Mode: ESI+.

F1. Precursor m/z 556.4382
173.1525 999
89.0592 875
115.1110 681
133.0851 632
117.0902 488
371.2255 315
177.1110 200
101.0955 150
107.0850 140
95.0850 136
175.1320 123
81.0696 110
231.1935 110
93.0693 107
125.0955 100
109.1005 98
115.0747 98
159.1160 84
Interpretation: Likely formula C28H58O9 ([M+NH4]+, ion C28H62NO9+). (p = 0.99). tR 10.4 min.
Annotated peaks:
- 81.0696: C6H9+
- 89.0592: C4H9O2+
- 93.0693: C7H9+
- 95.0850: C7H11+
- 101.0955: C6H13O+
- 107.0850: C8H11+
- 109.1005: C8H13+
- 115.0747: C6H11O2+
- 115.1110: C7H15O+
- 117.0902: C6H13O2+
- 125.0955: C8H13O+
- 133.0851: C6H13O3+
- 159.1160: C12H15+
- 173.1525: C10H21O2+
- 175.1320: C9H19O3+
- 177.1110: C8H17O4+
- 231.1935: C13H27O3+
- 371.2255: C16H35O9+

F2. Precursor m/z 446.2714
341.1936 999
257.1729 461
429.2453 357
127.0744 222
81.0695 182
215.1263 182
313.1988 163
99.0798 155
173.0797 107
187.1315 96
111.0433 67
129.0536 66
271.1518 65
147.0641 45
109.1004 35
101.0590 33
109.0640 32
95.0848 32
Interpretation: Likely formula C22H36O8 ([M+NH4]+, ion C22H40NO8+). (p = 0.95). tR 10.2 min.
Annotated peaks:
- 81.0695: C6H9+
- 99.0798: C6H11O+
- 111.0433: C6H7O2+
- 127.0744: C7H11O2+
- 129.0536: C6H9O3+
- 147.0641: C6H11O4+
- 173.0797: C8H13O4+
- 187.1315: C10H19O3+
- 215.1263: C11H19O4+
- 257.1729: C14H25O4+
- 271.1518: C14H23O5+
- 313.1988: C17H29O5+
- 341.1936: C18H29O6+
- 429.2453: C22H37O8+ (loss of NH3)

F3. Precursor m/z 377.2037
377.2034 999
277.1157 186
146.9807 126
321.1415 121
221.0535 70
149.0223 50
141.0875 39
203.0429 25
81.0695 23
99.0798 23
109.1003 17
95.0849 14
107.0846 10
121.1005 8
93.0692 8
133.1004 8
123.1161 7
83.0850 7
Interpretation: Likely formula C16H35O6P ([M+Na]+, ion C16H35NaO6P+). Likely class: Organic phosphoric acids and derivatives. (p = 0.96). tR 10.2 min.
Annotated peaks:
- 81.0695: C6H9+
- 93.0692: C7H9+
- 95.0849: C7H11+
- 99.0798: C6H11O+
- 107.0846: C8H11+
- 109.1003: C8H13+
- 121.1005: C9H13+
- 133.1004: C10H13+
- 141.0875: C6H14NaO2+
- 146.9807: C2H5NaO4P+
- 203.0429: C6H13NaO4P+
- 221.0535: C6H15NaO5P+
- 277.1157: C10H23NaO5P+
- 321.1415: C12H27NaO6P+ (loss of C4H8)
- 377.2034: C16H35NaO6P+ (precursor)
Ranked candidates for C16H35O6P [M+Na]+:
- CCCCOCCOP(=O)(OCCCC)OCCOCCCC (in silico): 0.22
- not listed: 0.78

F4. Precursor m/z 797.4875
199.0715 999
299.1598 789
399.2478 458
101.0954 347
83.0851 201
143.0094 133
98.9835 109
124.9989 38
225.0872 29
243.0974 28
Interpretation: Composition C36H79O14P2+; not identified further. (p = 0.93). tR 10.3 min.
Annotated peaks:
- 83.0851: C6H11+
- 98.9835: H4O4P+
- 101.0954: C6H13O+
- 143.0094: C2H8O5P+
- 199.0715: C6H16O5P+
- 299.1598: C12H28O6P+
- 399.2478: C18H40O7P+
Ranked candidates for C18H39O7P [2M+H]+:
- Tri(butoxyethyl)phosphate, CCCCOCCOP(=O)(OCCOCCCC)OCCOCCCC: 0.30
- not listed: 0.70

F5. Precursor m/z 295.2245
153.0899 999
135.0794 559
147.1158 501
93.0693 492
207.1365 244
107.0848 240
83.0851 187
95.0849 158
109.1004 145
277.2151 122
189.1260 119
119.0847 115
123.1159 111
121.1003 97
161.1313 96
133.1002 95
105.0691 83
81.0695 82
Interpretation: Composition C18H31O3+; not identified further. (p = 1.00). tR 10.3 min.
Annotated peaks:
- 81.0695: C6H9+
- 83.0851: C6H11+
- 93.0693: C7H9+
- 95.0849: C7H11+
- 105.0691: C8H9+
- 107.0848: C8H11+
- 109.1004: C8H13+
- 119.0847: C9H11+
- 121.1003: C9H13+
- 123.1159: C9H15+
- 133.1002: C10H13+
- 135.0794: C9H11O+
- 147.1158: C11H15+
- 153.0899: C9H13O2+
- 161.1313: C12H17+
- 207.1365: C13H19O2+ (loss of C5H12O)
- 277.2151: C18H29O2+ (loss of H2O)

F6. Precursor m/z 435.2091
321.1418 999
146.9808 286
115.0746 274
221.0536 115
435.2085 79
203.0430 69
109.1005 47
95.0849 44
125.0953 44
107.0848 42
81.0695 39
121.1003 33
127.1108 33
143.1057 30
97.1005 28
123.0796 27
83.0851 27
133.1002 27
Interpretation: Likely formula C18H37O8P ([M+Na]+, ion C18H37NaO8P+). Likely class: Organic phosphoric acids and derivatives. (p = 0.94). tR 10.1 min.
Annotated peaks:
- 95.0849: C7H11+
- 107.0848: C8H11+
- 109.1005: C8H13+
- 115.0746: C6H11O2+
- 125.0953: C8H13O+
- 146.9808: C2H5NaO4P+
- 203.0430: C6H13NaO4P+
- 221.0536: C6H15NaO5P+
- 321.1418: C12H27NaO6P+
- 435.2085: C18H37NaO8P+ (precursor)
Ranked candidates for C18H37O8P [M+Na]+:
- bis(2-butoxyethyl) 2-(4-oxobutoxy)ethyl phosphate, CCCCOCCOP(=O)(OCCOCCCC)OCCOCCCC=O: 0.11
- CCCCOCCOP(=O)(OCCOCCCC)OCCOC(=O)CCC (in silico): 0.08
- CCCCOCCOP(=O)(OCCOCCCC)OCCOC(=O)C(C)C (in silico): 0.03
- not listed: 0.78

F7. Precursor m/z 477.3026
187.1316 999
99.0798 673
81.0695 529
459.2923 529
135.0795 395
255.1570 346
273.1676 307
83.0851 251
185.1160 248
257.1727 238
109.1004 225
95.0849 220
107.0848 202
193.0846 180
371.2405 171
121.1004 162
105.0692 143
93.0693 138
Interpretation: Ion C24H45O9+; neutral C24H44O9, RDBE 3; structure open. tR 9.9 min.
Annotated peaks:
- 81.0695: C6H9+
- 83.0851: C6H11+
- 93.0693: C7H9+
- 95.0849: C7H11+
- 99.0798: C6H11O+
- 105.0692: C8H9+
- 107.0848: C8H11+
- 109.1004: C8H13+
- 121.1004: C9H13+
- 135.0795: C9H11O+
- 185.1160: C10H17O3+
- 187.1316: C10H19O3+
- 193.0846: C11H13O3+
- 255.1570: C14H23O4+
- 257.1727: C14H25O4+
- 273.1676: C14H25O5+
- 371.2405: C20H35O6+
- 459.2923: C24H43O8+ (loss of H2O)

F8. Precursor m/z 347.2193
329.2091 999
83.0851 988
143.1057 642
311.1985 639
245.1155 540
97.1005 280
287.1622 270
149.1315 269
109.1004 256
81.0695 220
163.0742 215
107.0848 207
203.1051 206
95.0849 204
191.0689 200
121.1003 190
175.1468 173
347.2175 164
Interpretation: Composition C21H31O4+; not identified further. (p = 1.00). tR 10.4 min.
Annotated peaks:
- 81.0695: C6H9+
- 83.0851: C6H11+
- 95.0849: C7H11+
- 97.1005: C7H13+
- 107.0848: C8H11+
- 109.1004: C8H13+
- 121.1003: C9H13+
- 143.1057: C8H15O2+
- 149.1315: C11H17+
- 163.0742: C10H11O2+
- 175.1468: C13H19+
- 191.0689: C11H11O3+
- 203.1051: C13H15O2+
- 245.1155: C15H17O3+
- 287.1622: C18H23O3+ (loss of C3H8O)
- 311.1985: C21H27O2+ (loss of 2 H2O)
- 329.2091: C21H29O3+ (loss of H2O)
- 347.2175: C21H31O4+ (precursor)

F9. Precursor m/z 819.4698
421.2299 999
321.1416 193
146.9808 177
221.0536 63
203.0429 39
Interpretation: Composition C36H78NaO14P2+; not identified further. (p = 0.99). tR 10.4 min.
Annotated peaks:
- 221.0536: C6H15NaO5P+
- 321.1416: C12H27NaO6P+
- 421.2299: C18H39NaO7P+

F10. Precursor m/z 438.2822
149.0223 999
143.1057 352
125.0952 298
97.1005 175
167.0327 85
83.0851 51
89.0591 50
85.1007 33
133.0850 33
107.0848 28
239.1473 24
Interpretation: Composition C24H40NO6+; not identified further. Likely class: Benzene and substituted derivatives. (p = 0.95). tR 10.7 min.
Annotated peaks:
- 83.0851: C6H11+
- 97.1005: C7H13+
- 125.0952: C8H13O+
- 143.1057: C8H15O2+
- 149.0223: C8H5O3+
- 167.0327: C8H7O4+

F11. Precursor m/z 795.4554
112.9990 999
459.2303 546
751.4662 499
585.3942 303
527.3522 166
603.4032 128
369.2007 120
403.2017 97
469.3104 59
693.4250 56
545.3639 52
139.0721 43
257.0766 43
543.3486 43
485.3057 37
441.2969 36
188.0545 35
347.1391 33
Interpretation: No confident match or formula. tR 10.6 min.

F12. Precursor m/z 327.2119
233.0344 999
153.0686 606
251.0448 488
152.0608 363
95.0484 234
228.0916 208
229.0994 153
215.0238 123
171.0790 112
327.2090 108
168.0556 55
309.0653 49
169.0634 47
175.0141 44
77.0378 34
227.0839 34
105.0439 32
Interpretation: Unassigned. tR 10.1 min.

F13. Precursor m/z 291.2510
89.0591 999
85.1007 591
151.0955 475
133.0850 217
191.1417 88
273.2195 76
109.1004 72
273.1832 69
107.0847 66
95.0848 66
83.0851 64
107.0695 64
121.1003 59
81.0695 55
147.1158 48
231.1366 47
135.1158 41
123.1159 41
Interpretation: Likely formula C16H34O4 ([M+H]+, ion C16H35O4+). (p = 0.95). tR 10.0 min.
Annotated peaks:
- 81.0695: C6H9+
- 83.0851: C6H11+
- 85.1007: C6H13+
- 95.0848: C7H11+
- 107.0695: C4H11O3+
- 107.0847: C8H11+
- 109.1004: C8H13+
- 121.1003: C9H13+
- 123.1159: C9H15+
- 135.1158: C10H15+
- 147.1158: C11H15+
- 151.0955: C6H15O4+
Ranked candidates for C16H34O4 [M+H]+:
- 2-[2-(2-decoxyethoxy)ethoxy]ethanol, CCCCCCCCCCOCCOCCOCCO: 0.30
- 2-[2-[2-(8-methylnonoxy)ethoxy]ethoxy]ethanol, CC(C)CCCCCCCOCCOCCOCCO: 0.16
- 2-[2-[2-(7-methylnonoxy)ethoxy]ethoxy]ethanol, CCC(C)CCCCCCOCCOCCOCCO: 0.06
- 2-[2-[2-(3-methylnonoxy)ethoxy]ethoxy]ethanol, CCCCCCC(C)CCOCCOCCOCCO: 0.06
- not listed: 0.42

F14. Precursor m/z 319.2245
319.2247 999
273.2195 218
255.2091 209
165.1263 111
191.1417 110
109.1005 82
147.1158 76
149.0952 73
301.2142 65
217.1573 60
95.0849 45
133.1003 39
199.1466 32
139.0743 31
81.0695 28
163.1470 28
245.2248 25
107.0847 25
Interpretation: Likely formula C20H30O3 ([M+H]+, ion C20H31O3+). Likely class: Prenol lipids. (p = 0.95). tR 10.3 min.
Annotated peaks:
- 81.0695: C6H9+
- 95.0849: C7H11+
- 107.0847: C8H11+
- 109.1005: C8H13+
- 133.1003: C10H13+
- 139.0743: C8H11O2+
- 147.1158: C11H15+
- 149.0952: C10H13O+
- 163.1470: C12H19+
- 165.1263: C11H17O+
- 191.1417: C13H19O+
- 199.1466: C15H19+
- 217.1573: C15H21O+
- 245.2248: C18H29+ (loss of C2H2O3)
- 255.2091: C19H27+ (loss of CH2O2 + H2O)
- 273.2195: C19H29O+ (loss of CH2O2)
- 301.2142: C20H29O2+ (loss of H2O)
- 319.2247: C20H31O3+ (precursor)

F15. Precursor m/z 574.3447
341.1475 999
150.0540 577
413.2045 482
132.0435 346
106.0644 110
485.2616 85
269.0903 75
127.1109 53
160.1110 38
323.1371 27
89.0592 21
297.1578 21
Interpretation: Composition C31H48N3O7+; not identified further. This ion alone may not settle the call. (p = 0.91). tR 10.2 min.
Annotated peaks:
- 106.0644: C7H8N+
- 127.1109: C8H15O+
- 132.0435: C8H6NO+
- 150.0540: C8H8NO2+
- 269.0903: C15H13N2O3+
- 341.1475: C19H21N2O4+
- 413.2045: C23H29N2O5+
- 485.2616: C27H37N2O6+ (loss of C4H11NO)

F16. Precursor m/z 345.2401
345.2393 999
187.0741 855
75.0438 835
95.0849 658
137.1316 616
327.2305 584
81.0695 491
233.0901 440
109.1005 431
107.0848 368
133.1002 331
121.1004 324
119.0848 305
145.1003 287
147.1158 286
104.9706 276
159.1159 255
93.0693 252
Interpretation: Composition C22H33O3+; not identified further. (p = 0.99). tR 10.0 min.
Annotated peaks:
- 75.0438: C3H7O2+
- 81.0695: C6H9+
- 93.0693: C7H9+
- 95.0849: C7H11+
- 107.0848: C8H11+
- 109.1005: C8H13+
- 119.0848: C9H11+
- 121.1004: C9H13+
- 133.1002: C10H13+
- 137.1316: C10H17+
- 145.1003: C11H13+
- 147.1158: C11H15+
- 159.1159: C12H15+
- 187.0741: C12H11O2+
- 327.2305: C22H31O2+ (loss of H2O)
- 345.2393: C22H33O3+ (precursor)

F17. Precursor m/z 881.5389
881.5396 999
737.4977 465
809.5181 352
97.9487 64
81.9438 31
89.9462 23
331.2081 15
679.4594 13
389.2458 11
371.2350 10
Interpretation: Unknown. tR 10.0 min.

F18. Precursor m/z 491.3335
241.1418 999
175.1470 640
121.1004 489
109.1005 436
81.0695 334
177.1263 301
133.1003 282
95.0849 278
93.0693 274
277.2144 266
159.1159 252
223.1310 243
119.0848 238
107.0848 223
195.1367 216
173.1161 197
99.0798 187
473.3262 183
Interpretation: Composition C29H47O6+; not identified further. (p = 0.99). tR 10.0 min.
Annotated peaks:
- 81.0695: C6H9+
- 93.0693: C7H9+
- 95.0849: C7H11+
- 99.0798: C6H11O+
- 107.0848: C8H11+
- 109.1005: C8H13+
- 119.0848: C9H11+
- 121.1004: C9H13+
- 133.1003: C10H13+
- 159.1159: C12H15+
- 173.1161: C9H17O3+
- 175.1470: C13H19+
- 177.1263: C12H17O+
- 195.1367: C12H19O2+
- 223.1310: C13H19O3+
- 241.1418: C13H21O4+
- 277.2144: C18H29O2+

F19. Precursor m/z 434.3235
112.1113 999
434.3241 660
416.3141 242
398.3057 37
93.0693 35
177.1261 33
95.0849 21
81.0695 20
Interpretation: Composition C26H44NO4+; not identified further. (p = 1.00). tR 9.9 min.
Annotated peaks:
- 112.1113: C7H14N+
- 416.3141: C26H42NO3+ (loss of H2O)
- 434.3241: C26H44NO4+ (precursor)

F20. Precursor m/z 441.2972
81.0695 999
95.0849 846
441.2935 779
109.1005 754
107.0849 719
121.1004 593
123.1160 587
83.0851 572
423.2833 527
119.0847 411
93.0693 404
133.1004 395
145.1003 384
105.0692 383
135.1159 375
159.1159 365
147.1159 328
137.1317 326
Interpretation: Unassigned. tR 10.0 min.

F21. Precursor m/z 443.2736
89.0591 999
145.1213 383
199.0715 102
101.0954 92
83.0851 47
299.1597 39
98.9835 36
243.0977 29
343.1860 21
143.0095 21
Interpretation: Likely formula C20H43O8P ([M+H]+, ion C20H44O8P+). (p = 0.97). tR 10.3 min.
Annotated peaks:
- 83.0851: C6H11+
- 89.0591: C4H9O2+
- 101.0954: C6H13O+
- 145.1213: C8H17O2+
- 199.0715: C6H16O5P+
Ranked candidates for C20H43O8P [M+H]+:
- CCCCOCCOCCOP(=O)(OCCOCCCC)OCCOCCCC (in silico): 0.09
- CCCCOCCOCCOP(=O)(OCCCC)OCCOCCOCCCC (in silico): 0.08
- not listed: 0.83

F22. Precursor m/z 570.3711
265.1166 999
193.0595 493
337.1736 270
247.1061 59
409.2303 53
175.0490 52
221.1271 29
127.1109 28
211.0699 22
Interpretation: No annotation. tR 10.2 min.

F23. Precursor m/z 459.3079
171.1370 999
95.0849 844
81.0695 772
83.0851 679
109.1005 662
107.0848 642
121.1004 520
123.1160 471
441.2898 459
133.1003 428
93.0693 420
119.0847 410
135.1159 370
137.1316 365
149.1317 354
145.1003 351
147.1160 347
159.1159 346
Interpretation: Composition C28H43O5+; not identified further. (p = 0.93). tR 10.0 min.
Annotated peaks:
- 81.0695: C6H9+
- 83.0851: C6H11+
- 93.0693: C7H9+
- 95.0849: C7H11+
- 107.0848: C8H11+
- 109.1005: C8H13+
- 119.0847: C9H11+
- 121.1004: C9H13+
- 123.1160: C9H15+
- 133.1003: C10H13+
- 135.1159: C10H15+
- 137.1316: C10H17+
- 145.1003: C11H13+
- 147.1160: C11H15+
- 149.1317: C11H17+
- 159.1159: C12H15+
- 171.1370: C10H19O2+

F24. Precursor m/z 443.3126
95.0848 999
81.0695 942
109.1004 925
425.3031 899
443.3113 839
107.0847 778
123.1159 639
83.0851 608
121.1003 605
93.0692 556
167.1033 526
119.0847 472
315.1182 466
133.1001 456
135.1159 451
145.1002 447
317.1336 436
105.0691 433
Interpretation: Composition C28H43O4+; not identified further. (p = 1.00). tR 10.0 min.
Annotated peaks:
- 81.0695: C6H9+
- 83.0851: C6H11+
- 93.0692: C7H9+
- 95.0848: C7H11+
- 105.0691: C8H9+
- 107.0847: C8H11+
- 109.1004: C8H13+
- 119.0847: C9H11+
- 121.1003: C9H13+
- 123.1159: C9H15+
- 133.1001: C10H13+
- 135.1159: C10H15+
- 145.1002: C11H13+
- 425.3031: C28H41O3+ (loss of H2O)
- 443.3113: C28H43O4+ (precursor)

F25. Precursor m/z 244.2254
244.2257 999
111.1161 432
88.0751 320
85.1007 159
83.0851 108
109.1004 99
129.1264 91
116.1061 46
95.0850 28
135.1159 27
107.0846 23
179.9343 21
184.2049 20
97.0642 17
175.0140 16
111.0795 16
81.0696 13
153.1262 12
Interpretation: Composition C14H30NO2+; not identified further. (p = 0.98). tR 10.6 min.
Annotated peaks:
- 83.0851: C6H11+
- 85.1007: C6H13+
- 88.0751: C4H10NO+
- 95.0850: C7H11+
- 97.0642: C6H9O+
- 107.0846: C8H11+
- 109.1004: C8H13+
- 111.1161: C8H15+
- 116.1061: C6H14NO+
- 129.1264: C8H17O+
- 184.2049: C12H26N+ (loss of C2H4O2)
- 244.2257: C14H30NO2+ (precursor)

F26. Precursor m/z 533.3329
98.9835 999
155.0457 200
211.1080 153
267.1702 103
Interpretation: Composition C24H55O8P2+; not identified further. (p = 0.99). tR 10.1 min.
Annotated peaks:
- 98.9835: H4O4P+
- 155.0457: C4H12O4P+
- 211.1080: C8H20O4P+
- 267.1702: C12H28O4P+
Ranked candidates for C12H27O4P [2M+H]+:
- Tributyl phosphate, CCCCOP(=O)(OCCCC)OCCCC: 0.30
- Triisobutyl phosphate, CC(C)COP(=O)(OCC(C)C)OCC(C)C: 0.09
- not listed: 0.61

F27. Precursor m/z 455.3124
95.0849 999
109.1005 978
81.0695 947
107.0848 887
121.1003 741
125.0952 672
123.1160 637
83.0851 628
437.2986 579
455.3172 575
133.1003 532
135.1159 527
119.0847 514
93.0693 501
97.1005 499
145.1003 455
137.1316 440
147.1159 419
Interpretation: Not annotated. tR 10.0 min.

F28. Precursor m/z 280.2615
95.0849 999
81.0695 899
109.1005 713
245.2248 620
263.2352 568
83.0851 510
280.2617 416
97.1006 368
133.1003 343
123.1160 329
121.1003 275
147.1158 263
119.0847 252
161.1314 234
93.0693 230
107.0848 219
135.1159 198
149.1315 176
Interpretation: Composition C18H34NO+; not identified further. Likely class: Fatty Acyls. (p = 0.99). tR 10.4 min.
Annotated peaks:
- 81.0695: C6H9+
- 83.0851: C6H11+
- 93.0693: C7H9+
- 95.0849: C7H11+
- 97.1006: C7H13+
- 107.0848: C8H11+
- 109.1005: C8H13+
- 119.0847: C9H11+
- 121.1003: C9H13+
- 123.1160: C9H15+
- 133.1003: C10H13+
- 135.1159: C10H15+
- 147.1158: C11H15+
- 149.1315: C11H17+
- 245.2248: C18H29+ (loss of H2O + NH3)
- 263.2352: C18H31O+ (loss of NH3)
- 280.2617: C18H34NO+ (precursor)

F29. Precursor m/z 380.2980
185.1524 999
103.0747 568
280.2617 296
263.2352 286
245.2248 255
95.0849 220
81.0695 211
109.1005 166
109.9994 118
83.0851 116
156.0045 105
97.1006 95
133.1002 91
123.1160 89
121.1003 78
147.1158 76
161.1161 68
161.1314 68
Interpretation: Composition C19H42NO6+; not identified further. (p = 0.99). tR 10.4 min.
Annotated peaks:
- 81.0695: C6H9+
- 83.0851: C6H11+
- 95.0849: C7H11+
- 97.1006: C7H13+
- 103.0747: C5H11O2+
- 109.1005: C8H13+
- 121.1003: C9H13+
- 123.1160: C9H15+
- 133.1002: C10H13+
- 147.1158: C11H15+
- 161.1161: C8H17O3+
- 161.1314: C12H17+
- 185.1524: C11H21O2+
- 245.2248: C18H29+
- 263.2352: C18H31O+
- 280.2617: C18H34NO+

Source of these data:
Source given for the study: environmental samples
Mass spectrometer: Q Exactive
Bloom: 2
Material: sea spray aerosol
Time: time point B
Setting: BEAST 2018 mesocosm experiment
Data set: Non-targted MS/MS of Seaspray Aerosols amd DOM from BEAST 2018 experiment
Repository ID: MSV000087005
